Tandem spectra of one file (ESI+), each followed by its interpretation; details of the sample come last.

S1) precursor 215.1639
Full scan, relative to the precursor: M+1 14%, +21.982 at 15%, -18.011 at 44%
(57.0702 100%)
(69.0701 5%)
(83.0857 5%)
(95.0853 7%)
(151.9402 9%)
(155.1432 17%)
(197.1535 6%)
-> C12H23O3+; most likely C12H22O3 as [M+H]+. No structure assigned. RT 11.3 min. Collision energy 40.
Fragment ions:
- 57.0702: C4H9+ (C8H14O3 lost)
- 69.0701: C5H9+ (C7H14O3 lost)
- 83.0857: C6H11+ (C6H12O3 lost)
- 95.0853: C7H11+ (C5H12O3 lost)
- 155.1432: C10H19O+ (C2H4O2 lost)
- 197.1535: C12H21O2+ (H2O lost)

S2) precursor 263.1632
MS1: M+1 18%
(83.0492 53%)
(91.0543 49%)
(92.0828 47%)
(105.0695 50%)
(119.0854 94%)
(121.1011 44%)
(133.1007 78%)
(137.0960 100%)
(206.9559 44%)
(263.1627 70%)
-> Ion formula C16H23O3+; adduct and structure open. RT 11.3 min. Collision energy 40.
Fragment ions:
- 83.0492: C5H7O+ (C11H16O2 lost)
- 91.0543: C7H7+ (C9H16O3 lost)
- 105.0695: C8H9+ (C8H14O3 lost)
- 119.0854: C9H11+ (C7H12O3 lost)
- 121.1011: C9H13+ (C7H10O3 lost)
- 133.1007: C10H13+ (C6H10O3 lost)
- 137.0960: C9H13O+ (C7H10O2 lost)
- 263.1627: C16H23O3+ (precursor)

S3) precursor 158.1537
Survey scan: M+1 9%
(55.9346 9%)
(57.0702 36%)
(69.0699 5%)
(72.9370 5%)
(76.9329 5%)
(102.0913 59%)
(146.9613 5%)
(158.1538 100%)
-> C9H20NO+; most likely C9H19NO as [M+H]+. No structure assigned. RT 11.3 min. Collision energy 40.
Fragment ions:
- 57.0702: C4H9+ (C5H11NO lost)
- 69.0699: C5H9+ (C4H11NO lost)
- 102.0913: C5H12NO+ (C4H8 lost)
- 158.1538: C9H20NO+ (precursor)

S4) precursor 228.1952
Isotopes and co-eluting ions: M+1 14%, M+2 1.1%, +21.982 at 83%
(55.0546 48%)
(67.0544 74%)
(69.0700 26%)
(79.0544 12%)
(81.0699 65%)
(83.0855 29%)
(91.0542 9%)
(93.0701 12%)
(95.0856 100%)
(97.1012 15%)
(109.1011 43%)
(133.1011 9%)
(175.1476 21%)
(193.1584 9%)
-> Ion formula C13H26NO2+; adduct and structure open. RT 11.4 min. Collision energy 40.
Fragment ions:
- 55.0546: C4H7+ (C9H19NO2 lost)
- 67.0544: C5H7+ (C8H19NO2 lost)
- 69.0700: C5H9+ (C8H17NO2 lost)
- 79.0544: C6H7+ (C7H19NO2 lost)
- 81.0699: C6H9+ (C7H17NO2 lost)
- 83.0855: C6H11+ (C7H15NO2 lost)
- 91.0542: C7H7+ (C6H19NO2 lost)
- 93.0701: C7H9+ (C6H17NO2 lost)
- 95.0856: C7H11+ (C6H15NO2 lost)
- 97.1012: C7H13+ (C6H13NO2 lost)
- 109.1011: C8H13+ (C5H13NO2 lost)
- 133.1011: C10H13+ (C3H13NO2 lost)
- 175.1476: C13H19+ (2 H2O + NH3 lost)
- 193.1584: C13H21O+ (H2O + NH3 lost)

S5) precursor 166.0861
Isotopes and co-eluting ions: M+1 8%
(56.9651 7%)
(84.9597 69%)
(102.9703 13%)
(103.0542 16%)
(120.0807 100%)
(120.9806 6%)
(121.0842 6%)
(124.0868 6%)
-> C9H12NO2+; most likely C9H11NO2 as [M+H]+. No structure assigned. RT 11.4 min. Collision energy 40.
Fragment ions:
- 103.0542: C8H7+ (CH5NO2 lost)
- 120.0807: C8H10N+ (CH2O2 lost)
Possible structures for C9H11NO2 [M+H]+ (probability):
- Phenylalanine, NC(Cc1ccccc1)C(=O)O, p=42%
- not listed, p=58%

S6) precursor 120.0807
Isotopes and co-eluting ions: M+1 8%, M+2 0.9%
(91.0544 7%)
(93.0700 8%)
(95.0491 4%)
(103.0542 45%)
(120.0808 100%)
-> Ion formula C8H10N+; adduct and structure open. RT 11.4 min. Collision energy 40.
Fragment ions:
- 91.0544: C7H7+ (CH3N lost)
- 93.0700: C7H9+ (HCN lost)
- 103.0542: C8H7+ (NH3 lost)
- 120.0808: C8H10N+ (precursor)

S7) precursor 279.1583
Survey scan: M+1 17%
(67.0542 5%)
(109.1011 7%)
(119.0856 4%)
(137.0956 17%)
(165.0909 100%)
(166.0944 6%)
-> Ion formula C16H23O4+; adduct and structure open. RT 11.5 min. Collision energy 40.
Fragment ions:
- 67.0542: C5H7+
- 109.1011: C8H13+ (C8H10O4 lost)
- 119.0856: C9H11+ (C7H12O4 lost)
- 137.0956: C9H13O+ (C7H10O3 lost)
- 165.0909: C10H13O2+ (C6H10O2 lost)

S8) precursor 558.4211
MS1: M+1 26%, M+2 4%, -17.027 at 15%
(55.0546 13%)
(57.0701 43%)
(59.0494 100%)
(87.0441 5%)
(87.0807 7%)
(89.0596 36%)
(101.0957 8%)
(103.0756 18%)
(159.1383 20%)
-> C27H60NO10+; most likely C27H56O10 as [M+NH4]+. No structure assigned. Class: Organooxygen compounds. RT 11.5 min. Collision energy 40.
Fragment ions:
- 55.0546: C4H7+
- 57.0701: C4H9+
- 59.0494: C3H7O+
- 87.0441: C4H7O2+
- 87.0807: C5H11O+
- 89.0596: C4H9O2+
- 101.0957: C6H13O+
- 103.0756: C5H11O2+
- 159.1383: C9H19O2+

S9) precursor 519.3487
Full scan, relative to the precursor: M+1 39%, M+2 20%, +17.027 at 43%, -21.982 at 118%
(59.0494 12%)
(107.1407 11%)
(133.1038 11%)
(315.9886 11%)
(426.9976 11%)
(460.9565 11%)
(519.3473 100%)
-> No confident match or formula. RT 11.6 min. Collision energy 40.

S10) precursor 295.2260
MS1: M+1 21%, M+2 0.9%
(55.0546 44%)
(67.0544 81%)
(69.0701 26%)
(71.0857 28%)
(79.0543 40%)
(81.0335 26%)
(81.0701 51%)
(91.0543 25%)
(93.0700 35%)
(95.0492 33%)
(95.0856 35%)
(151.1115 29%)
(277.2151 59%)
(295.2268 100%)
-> Ion formula C18H31O3+; adduct and structure open. RT 11.6 min. Collision energy 40.
Fragment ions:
- 55.0546: C4H7+
- 67.0544: C5H7+
- 69.0701: C5H9+
- 71.0857: C5H11+
- 79.0543: C6H7+
- 81.0335: C5H5O+
- 81.0701: C6H9+
- 91.0543: C7H7+
- 93.0700: C7H9+
- 95.0492: C6H7O+
- 95.0856: C7H11+
- 151.1115: C10H15O+ (C8H16O2 lost)
- 277.2151: C18H29O2+ (H2O lost)
- 295.2268: C18H31O3+ (precursor)

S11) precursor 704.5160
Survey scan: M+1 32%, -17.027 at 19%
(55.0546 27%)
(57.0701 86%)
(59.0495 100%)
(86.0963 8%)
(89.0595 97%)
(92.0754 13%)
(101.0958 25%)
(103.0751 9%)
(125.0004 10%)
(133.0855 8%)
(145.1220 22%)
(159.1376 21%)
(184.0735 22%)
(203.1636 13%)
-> C34H74NO13+; most likely C34H70O13 as [M+NH4]+. No structure assigned. Class: Organooxygen compounds. RT 11.7 min. Collision energy 40.
Fragment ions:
- 55.0546: C4H7+
- 57.0701: C4H9+
- 59.0495: C3H7O+
- 89.0595: C4H9O2+
- 101.0958: C6H13O+
- 103.0751: C5H11O2+
- 133.0855: C6H13O3+
- 145.1220: C8H17O2+
- 159.1376: C9H19O2+
- 184.0735: C9H12O4+•
- 203.1636: C11H23O3+

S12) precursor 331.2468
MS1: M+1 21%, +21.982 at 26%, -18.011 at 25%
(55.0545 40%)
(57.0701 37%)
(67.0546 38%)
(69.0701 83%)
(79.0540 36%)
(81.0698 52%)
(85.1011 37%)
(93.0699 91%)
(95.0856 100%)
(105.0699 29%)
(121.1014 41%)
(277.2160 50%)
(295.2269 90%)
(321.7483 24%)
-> C18H35O5+; most likely C18H34O5 as [M+H]+. No structure assigned. RT 11.7 min. Collision energy 40.
Fragment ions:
- 55.0545: C4H7+
- 57.0701: C4H9+
- 67.0546: C5H7+
- 69.0701: C5H9+
- 79.0540: C6H7+
- 81.0698: C6H9+
- 85.1011: C6H13+
- 93.0699: C7H9+
- 95.0856: C7H11+
- 105.0699: C8H9+
- 121.1014: C9H13+
- 277.2160: C18H29O2+ (3 H2O lost)
- 295.2269: C18H31O3+ (2 H2O lost)

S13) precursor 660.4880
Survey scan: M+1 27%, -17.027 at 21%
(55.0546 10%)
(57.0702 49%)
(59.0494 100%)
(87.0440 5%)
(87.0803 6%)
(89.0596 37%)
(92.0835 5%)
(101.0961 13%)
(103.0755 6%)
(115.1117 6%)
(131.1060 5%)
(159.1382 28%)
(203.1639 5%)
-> C32H70NO12+; most likely C32H66O12 as [M+NH4]+. No structure assigned. Class: Organooxygen compounds. RT 11.8 min. Collision energy 40.
Fragment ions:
- 55.0546: C4H7+
- 57.0702: C4H9+
- 59.0494: C3H7O+
- 87.0440: C4H7O2+
- 87.0803: C5H11O+
- 89.0596: C4H9O2+
- 101.0961: C6H13O+
- 103.0755: C5H11O2+
- 115.1117: C7H15O+
- 131.1060: C7H15O2+
- 159.1382: C9H19O2+
- 203.1639: C11H23O3+

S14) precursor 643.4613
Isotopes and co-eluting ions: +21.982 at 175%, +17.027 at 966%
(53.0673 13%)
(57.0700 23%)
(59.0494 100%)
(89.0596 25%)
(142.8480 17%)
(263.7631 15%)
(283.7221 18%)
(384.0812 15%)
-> Ion formula C32H67O12+; adduct and structure open. This ion alone may not settle the call. RT 11.8 min. Collision energy 40.
Fragment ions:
- 57.0700: C4H9+
- 59.0494: C3H7O+
- 89.0596: C4H9O2+

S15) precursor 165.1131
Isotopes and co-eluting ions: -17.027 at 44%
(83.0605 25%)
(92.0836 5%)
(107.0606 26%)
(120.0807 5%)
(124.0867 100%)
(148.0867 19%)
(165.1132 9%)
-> Ion formula C8H13N4+; adduct and structure open. RT 11.8 min. Collision energy 40.
Fragment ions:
- 83.0605: C4H7N2+ (C4H6N2 lost)
- 107.0606: C6H7N2+ (C2H6N2 lost)
- 124.0867: C6H10N3+ (C2H3N lost)
- 148.0867: C8H10N3+ (NH3 lost)
- 165.1132: C8H13N4+ (precursor)

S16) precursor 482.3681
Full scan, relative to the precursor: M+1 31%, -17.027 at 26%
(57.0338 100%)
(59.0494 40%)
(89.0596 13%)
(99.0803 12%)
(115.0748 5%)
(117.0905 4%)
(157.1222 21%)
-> C24H52NO8+; most likely C24H48O8 as [M+NH4]+. No structure assigned. Class: Organooxygen compounds. RT 11.9 min. Collision energy 40.
Fragment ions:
- 57.0338: C3H5O+
- 59.0494: C3H7O+
- 89.0596: C4H9O2+
- 99.0803: C6H11O+
- 115.0748: C6H11O2+
- 117.0905: C6H13O2+
- 157.1222: C9H17O2+
Possible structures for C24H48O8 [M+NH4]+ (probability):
- C=CCOCC(C)OCC(C)OCC(C)OCC(C)OCC(C)OCC(C)OCC(C)O (in silico), p=22%
- not listed, p=78%

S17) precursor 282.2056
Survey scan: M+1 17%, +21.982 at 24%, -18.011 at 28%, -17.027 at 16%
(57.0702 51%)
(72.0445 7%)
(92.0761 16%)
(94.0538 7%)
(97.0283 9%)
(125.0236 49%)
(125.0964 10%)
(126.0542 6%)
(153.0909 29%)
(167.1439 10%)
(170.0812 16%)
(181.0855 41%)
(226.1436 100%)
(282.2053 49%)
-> C16H28NO3+; most likely C16H27NO3 as [M+H]+. No structure assigned. RT 11.9 min. Collision energy 40.
Fragment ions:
- 57.0702: C4H9+
- 72.0445: C3H6NO+
- 97.0283: C5H5O2+ (C11H23NO lost)
- 125.0236: C6H5O3+ (C10H23N lost)
- 125.0964: C8H13O+ (C8H15NO2 lost)
- 126.0542: C6H8NO2+ (C10H20O lost)
- 153.0909: C9H13O2+ (C7H15NO lost)
- 167.1439: C11H19O+ (C5H9NO2 lost)
- 170.0812: C8H12NO3+ (C8H16 lost)
- 181.0855: C10H13O3+ (C6H15N lost)
- 226.1436: C12H20NO3+ (C4H8 lost)
- 282.2053: C16H28NO3+ (precursor)

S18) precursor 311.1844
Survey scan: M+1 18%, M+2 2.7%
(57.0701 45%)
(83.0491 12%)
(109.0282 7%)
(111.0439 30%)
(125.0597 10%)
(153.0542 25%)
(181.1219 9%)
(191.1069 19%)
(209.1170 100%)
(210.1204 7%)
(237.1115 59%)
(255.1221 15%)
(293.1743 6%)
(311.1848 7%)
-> Ion formula C17H27O5+; adduct and structure open. RT 12.2 min. Collision energy 40.
Fragment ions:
- 57.0701: C4H9+
- 83.0491: C5H7O+
- 109.0282: C6H5O2+
- 111.0439: C6H7O2+
- 125.0597: C7H9O2+ (C10H18O3 lost)
- 153.0542: C8H9O3+ (C9H18O2 lost)
- 181.1219: C11H17O2+ (C6H10O3 lost)
- 191.1069: C12H15O2+ (C5H12O3 lost)
- 209.1170: C12H17O3+ (C5H10O2 lost)
- 237.1115: C13H17O4+ (C4H10O lost)
- 255.1221: C13H19O5+ (C4H8 lost)
- 293.1743: C17H25O4+ (H2O lost)
- 311.1848: C17H27O5+ (precursor)

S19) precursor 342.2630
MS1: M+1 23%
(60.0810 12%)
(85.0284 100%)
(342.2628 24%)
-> Ion formula C19H36NO4+; adduct and structure open. RT 12.2 min. Collision energy 40.
Fragment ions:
- 60.0810: C3H10N+
- 85.0284: C4H5O2+
- 342.2628: C19H36NO4+ (precursor)

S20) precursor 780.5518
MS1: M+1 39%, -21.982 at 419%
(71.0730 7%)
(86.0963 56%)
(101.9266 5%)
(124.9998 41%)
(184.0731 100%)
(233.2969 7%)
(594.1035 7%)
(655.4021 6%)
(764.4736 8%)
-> Ion formula C44H79NO8P+; adduct and structure open. Class: Glycerophospholipids. RT 12.2 min. Collision energy 40.
Fragment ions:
- 86.0963: C5H12N+
- 124.9998: C2H6O4P+
- 184.0731: C5H15NO4P+

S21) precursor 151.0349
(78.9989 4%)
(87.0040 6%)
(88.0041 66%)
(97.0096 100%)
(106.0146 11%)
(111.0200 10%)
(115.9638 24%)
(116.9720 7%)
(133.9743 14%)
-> No annotation. RT 12.3 min. Collision energy 40.

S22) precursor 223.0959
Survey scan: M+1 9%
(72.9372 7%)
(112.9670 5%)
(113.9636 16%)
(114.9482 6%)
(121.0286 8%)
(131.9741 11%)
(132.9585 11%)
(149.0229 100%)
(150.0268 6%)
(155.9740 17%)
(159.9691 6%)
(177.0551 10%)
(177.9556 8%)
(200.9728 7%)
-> [M+H]+ of C12H14O4: Diethyl phthalate, CCOC(=O)c1ccccc1C(=O)OCC. RT 12.4 min. Collision energy 40.
Fragment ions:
- 121.0286: C7H5O2+ (C5H10O2 lost)
- 149.0229: C8H5O3+ (C4H10O lost)
- 177.0551: C10H9O3+ (C2H6O lost)
Possible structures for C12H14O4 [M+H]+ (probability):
- Diethyl phthalate, CCOC(=O)c1ccccc1C(=O)OCC, p=91%
- not listed, p=9%

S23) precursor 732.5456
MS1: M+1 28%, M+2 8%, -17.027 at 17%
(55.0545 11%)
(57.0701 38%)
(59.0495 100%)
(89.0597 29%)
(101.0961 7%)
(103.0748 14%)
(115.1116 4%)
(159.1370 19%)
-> C36H78NO13+; most likely C36H74O13 as [M+NH4]+. No structure assigned. Class: Organooxygen compounds. RT 12.5 min. Collision energy 40.
Fragment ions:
- 55.0545: C4H7+
- 57.0701: C4H9+
- 59.0495: C3H7O+
- 89.0597: C4H9O2+
- 101.0961: C6H13O+
- 103.0748: C5H11O2+
- 115.1116: C7H15O+
- 159.1370: C9H19O2+

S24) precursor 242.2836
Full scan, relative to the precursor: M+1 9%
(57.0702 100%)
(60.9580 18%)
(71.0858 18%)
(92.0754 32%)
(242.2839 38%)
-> Ion formula C16H36N+; adduct and structure open. Class: Organonitrogen compounds. RT 12.5 min. Collision energy 40.
Fragment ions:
- 57.0702: C4H9+ (C12H27N lost)
- 71.0858: C5H11+ (C11H25N lost)
- 242.2839: C16H36N+ (precursor)

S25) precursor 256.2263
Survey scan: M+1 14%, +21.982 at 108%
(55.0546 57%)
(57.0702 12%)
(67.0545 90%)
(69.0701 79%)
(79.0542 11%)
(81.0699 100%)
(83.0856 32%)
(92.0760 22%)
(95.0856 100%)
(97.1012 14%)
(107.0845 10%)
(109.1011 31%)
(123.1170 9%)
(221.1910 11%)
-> C15H30NO2+; most likely C15H26O2 as [M+NH4]+. No structure assigned. RT 12.5 min. Collision energy 40.
Fragment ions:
- 55.0546: C4H7+
- 57.0702: C4H9+ (C11H21NO2 lost)
- 67.0545: C5H7+ (C10H23NO2 lost)
- 69.0701: C5H9+ (C10H21NO2 lost)
- 79.0542: C6H7+ (C9H23NO2 lost)
- 81.0699: C6H9+ (C9H21NO2 lost)
- 83.0856: C6H11+ (C9H19NO2 lost)
- 95.0856: C7H11+ (C8H19NO2 lost)
- 97.1012: C7H13+ (C8H17NO2 lost)
- 107.0845: C8H11+ (C7H19NO2 lost)
- 109.1011: C8H13+ (C7H17NO2 lost)
- 123.1170: C9H15+ (C6H15NO2 lost)

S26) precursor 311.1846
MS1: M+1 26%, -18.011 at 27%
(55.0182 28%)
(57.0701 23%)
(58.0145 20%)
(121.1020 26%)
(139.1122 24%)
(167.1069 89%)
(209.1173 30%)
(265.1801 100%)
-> Best ion formula, uncertain: C17H27O5+. RT 12.5 min. Collision energy 40.
Fragment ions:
- 55.0182: C3H3O+
- 57.0701: C4H9+
- 121.1020: C9H13+ (C8H14O5 lost)
- 139.1122: C9H15O+ (C8H12O4 lost)
- 167.1069: C10H15O2+ (C7H12O3 lost)
- 209.1173: C12H17O3+ (C5H10O2 lost)
- 265.1801: C16H25O3+ (CH2O2 lost)

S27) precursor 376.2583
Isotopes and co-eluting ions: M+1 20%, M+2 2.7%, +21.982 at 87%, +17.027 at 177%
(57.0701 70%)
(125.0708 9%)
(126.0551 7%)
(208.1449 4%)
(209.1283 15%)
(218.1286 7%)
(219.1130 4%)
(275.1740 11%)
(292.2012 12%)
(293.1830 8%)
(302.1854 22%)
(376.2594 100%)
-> Ion formula C21H34N3O3+; adduct and structure open. Class: Benzene and substituted derivatives. RT 12.6 min. Collision energy 40.
Fragment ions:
- 57.0701: C4H9+
- 125.0708: C6H9N2O+
- 126.0551: C6H8NO2+
- 208.1449: C11H18N3O+ (C10H16O2 lost)
- 209.1283: C11H17N2O2+ (C10H17NO lost)
- 218.1286: C12H16N3O+ (C9H18O2 lost)
- 219.1130: C12H15N2O2+ (C9H19NO lost)
- 292.2012: C16H26N3O2+ (C5H8O lost)
- 302.1854: C17H24N3O2+ (C4H10O lost)
- 376.2594: C21H34N3O3+ (precursor)

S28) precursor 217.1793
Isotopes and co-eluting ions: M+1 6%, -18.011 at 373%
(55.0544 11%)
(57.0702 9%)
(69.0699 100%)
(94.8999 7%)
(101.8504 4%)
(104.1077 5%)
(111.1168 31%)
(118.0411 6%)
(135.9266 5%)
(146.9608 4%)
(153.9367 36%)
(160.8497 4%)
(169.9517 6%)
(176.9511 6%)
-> Ion formula C12H25O3+; adduct and structure open. RT 12.6 min. Collision energy 40.
Fragment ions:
- 55.0544: C4H7+ (C8H18O3 lost)
- 57.0702: C4H9+ (C8H16O3 lost)
- 69.0699: C5H9+ (C7H16O3 lost)
- 111.1168: C8H15+ (C4H10O3 lost)

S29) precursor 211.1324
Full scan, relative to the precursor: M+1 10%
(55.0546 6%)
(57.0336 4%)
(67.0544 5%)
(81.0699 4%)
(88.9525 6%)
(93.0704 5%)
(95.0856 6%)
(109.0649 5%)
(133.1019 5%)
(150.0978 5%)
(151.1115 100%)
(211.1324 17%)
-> Ion formula C12H19O3+; adduct and structure open. RT 12.6 min. Collision energy 40.
Fragment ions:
- 55.0546: C4H7+ (C8H12O3 lost)
- 57.0336: C3H5O+ (C9H14O2 lost)
- 67.0544: C5H7+ (C7H12O3 lost)
- 81.0699: C6H9+ (C6H10O3 lost)
- 93.0704: C7H9+ (C5H10O3 lost)
- 95.0856: C7H11+ (C5H8O3 lost)
- 109.0649: C7H9O+ (C5H10O2 lost)
- 133.1019: C10H13+ (C2H6O3 lost)
- 151.1115: C10H15O+ (C2H4O2 lost)
- 211.1324: C12H19O3+ (precursor)

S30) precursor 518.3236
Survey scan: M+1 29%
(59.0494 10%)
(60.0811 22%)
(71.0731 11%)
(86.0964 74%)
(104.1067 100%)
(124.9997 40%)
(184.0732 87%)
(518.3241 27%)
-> [M+H]+ of LPC 18:3, C26H48NO7P (rule-based lipid annotation). The chain is known only by its carbons and double bonds. RT 12.7 min. Collision energy 40.
Fragment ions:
- 59.0494: C3H7O+
- 60.0811: C3H10N+
- 86.0964: C5H12N+
- 104.1067: C5H14NO+
- 124.9997: C2H6O4P+
- 184.0732: C5H15NO4P+
- 518.3241: C26H49NO7P+ (precursor)

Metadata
Organism: Canis lupus familiaris
Instrument: Thermo Q Exactive Orbitrap
Material: serum
Run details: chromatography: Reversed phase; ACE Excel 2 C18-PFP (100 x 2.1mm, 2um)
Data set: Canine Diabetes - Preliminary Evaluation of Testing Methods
